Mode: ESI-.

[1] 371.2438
{59.0140, 18} C2H3O2-; {149.0097, 2}; {201.1133, 2}; {223.0284, 7}; {309.2432, 3}; {311.2226, 30} C18H31O4-; {312.2261, 4}; {327.2901, 6}; {329.2330, 100} C18H33O5-; {330.2366, 16}; {371.2436, 9} C20H35O6- precursor
Annotation: Ion formula C20H35O6-; adduct and structure open. CE 30.

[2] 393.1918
{78.9590, 2}; {83.0503, 2}; {99.0454, 5} C5H7O2-; {99.0814, 3}; {125.0607, 2}; {127.0403, 5} C6H7O3-; {195.0664, 56} C10H11O4-; {196.0743, 100} C10H12O4-•; {197.0775, 7}; {221.1548, 23} C14H21O2-; {222.1579, 2}; {233.1184, 7} C14H17O3-; {247.1340, 35} C15H19O3-; {248.1369, 4}; {256.2361, 5}; {265.1445, 80} C15H21O4-; {266.1480, 9}; {275.1283, 2}; {276.1364, 6}; {277.1077, 4}; {291.1173, 3}; {292.1376, 2}; {295.1187, 7} C15H19O6-; {325.1839, 3}; {331.1912, 3}; {349.1587, 2}; {349.2380, 3}; {375.1808, 3}; {393.1916, 14} C21H29O7- precursor
Annotation: C21H29O7-; most likely C21H30O7 as [M-H]-. No structure assigned. CE 30.

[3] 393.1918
{99.0451, 2}; {127.0404, 3}; {195.0663, 29} C10H11O4-; {196.0743, 43} C10H12O4-•; {197.0774, 3}; {221.1548, 11} C14H21O2-; {233.1182, 4}; {247.1339, 14} C15H19O3-; {256.2360, 3}; {265.1445, 100} C15H21O4-; {266.1479, 12}; {276.1365, 4}; {277.1081, 4}; {295.1186, 9} C15H19O6-; {349.2380, 3}; {375.1805, 3}; {393.1915, 27} C21H29O7- precursor
Annotation: C21H29O7-; most likely C21H30O7 as [M-H]-. No structure assigned. CE 25.

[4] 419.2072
{109.0654, 5} C7H9O-; {155.0705, 1}; {167.0709, 2}; {203.1437, 1}; {283.2638, 3}; {357.2065, 1}; {375.2171, 56} C22H31O5-; {376.2206, 9}; {419.2065, 100} C23H31O7- precursor
Annotation: C23H31O7-; most likely C23H32O7 as [M-H]-. No structure assigned. CE 10.
Candidates for C23H32O7 [M-H]-, with the chance of each: CC12CCC3C(CCC4(O)CC(O)CCC34C(=O)O)C1(O)CCC2C1=CC(=O)OC1: 43%; CC12CCC(O)C=C1CC(C(=O)O)C1C3CCC(O)(CCC(=O)O)C3(C)CC3OC312: 7%; something else: 50%

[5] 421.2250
{78.9588, 10}; {80.9649, 100} HO3S-; {152.9955, 6}; {163.1125, 4}; {195.1024, 5} C11H15O3-; {197.1180, 3}; {207.1388, 3}; {209.1182, 3}; {227.1286, 2}; {237.1493, 2}; {249.1495, 4}; {284.2676, 3}; {377.2332, 3}; {421.2261, 13} C20H37O7S- precursor
Annotation: Ion formula C20H37O7S-; adduct and structure open. Likely class: Fatty Acyls. CE 30.

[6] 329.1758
{216.1155, 1}; {242.1311, 1} C16H18O2-•; {285.1859, 8} C19H25O2-; {286.1893, 1}; {301.1807, 1} C19H25O3-; {329.1756, 100} C20H25O4- precursor
Annotation: C20H25O4-; most likely C20H26O4 as [M-H]-. No structure assigned. Likely class: Prenol lipids. CE 20.
Candidates for C20H26O4 [M-H]-, with the chance of each: Carnosol, CC(C)c1cc2c(c(O)c1O)C13CCCC(C)(C)C1CC2OC3=O: 26%; Jolkinolide B, CC1=C2C3OC34CCC3C(C)(C)CCCC3(C)C4C3OC23OC1=O: 7%; CC(C)c1c(O)cc2c(c1O)C1CC3C(C)(C)CCCC23C(=O)O1: 6%; CC(C)c1cc2c(c(O)c1O)C13CCCC(C)(COC1=O)C3CC2: 3%; something else: 58%

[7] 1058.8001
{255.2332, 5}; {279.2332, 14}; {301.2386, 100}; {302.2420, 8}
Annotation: Unknown. CE 30.

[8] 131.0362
{64.0064, 1} C3N2-•; {85.0658, 3}; {88.0400, 1}; {90.0094, 1} C4N3-; {103.0172, 1}; {104.0254, 5}; {131.0362, 100} C6H3N4- precursor
Annotation: Ion formula C6H3N4-; adduct and structure open. CE 30.

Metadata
Species named by the depositors: Homo sapiens
Project: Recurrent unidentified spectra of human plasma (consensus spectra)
